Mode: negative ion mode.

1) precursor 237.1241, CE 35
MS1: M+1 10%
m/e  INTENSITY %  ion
106.0399  1
150.1282  1  C10H16N-
179.1071  1  C11H15O2-
183.0665  1
193.1338  7  C11H17N2O-
195.0672  1
210.0782  1
219.2283  3
237.1241  100  C12H17N2O3- precursor
Annotation: Ion formula C12H17N2O3-; adduct and structure open. RT = 38 s

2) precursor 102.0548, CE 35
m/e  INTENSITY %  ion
61.9871  40
73.0283  59  C3H5O2-
83.9791  4
93.1028  4
102.0549  100  C4H8NO2- precursor
Annotation: Ion formula C4H8NO2-; adduct and structure open. RT = 57 s

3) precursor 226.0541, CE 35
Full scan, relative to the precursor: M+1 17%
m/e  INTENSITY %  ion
57.0334  98  C3H5O-
61.9871  22
92.0493  7  C6H6N-
137.0772  3
141.0007  22  C6H5O2S-
156.0116  100  C6H6NO2S-
166.0544  3
179.1399  3
186.0168  4
226.0541  59  C10H12NO3S- precursor
Annotation: Ion formula C10H12NO3S-; adduct and structure open. RT = 67 s

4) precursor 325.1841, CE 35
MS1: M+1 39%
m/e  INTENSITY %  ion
56.9827  1
61.9871  2
74.0972  1
82.0609  1
97.8757  1
124.9669  1
183.0116  15  C8H7O3S-
183.0753  1
184.0191  2
197.0270  2  C9H9O3S-
212.1079  1
216.0088  1
227.0135  1
240.9264  1
266.2133  1
296.2895  1
325.1844  100  C18H29O3S- precursor
Annotation: Ion formula C18H29O3S-; adduct and structure open. Class: Benzene and substituted derivatives. RT = 49 s

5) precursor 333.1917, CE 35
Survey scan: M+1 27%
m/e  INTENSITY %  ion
81.0334  21  C5H5O-
83.0126  4  C4H3O2-
83.0490  100  C5H7O-
145.0497  6  C6H9O4-
333.1920  7  C16H29O7- precursor
Annotation: Formula only (level 4): C16H30O7, [M-H]-. RT = 84 s

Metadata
Instrument: Q Exactive
Preparation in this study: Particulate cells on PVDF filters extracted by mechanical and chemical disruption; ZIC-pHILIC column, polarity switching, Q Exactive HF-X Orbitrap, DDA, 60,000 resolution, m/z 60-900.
Method: HILIC negative mode DDA
Run type: standard
Material: standard mix of compounds in water
This injection: sample source: Standards; chromatography: HILIC; SeQuant ZIC- pHILIC (150 x 2.1mm,5um)
Data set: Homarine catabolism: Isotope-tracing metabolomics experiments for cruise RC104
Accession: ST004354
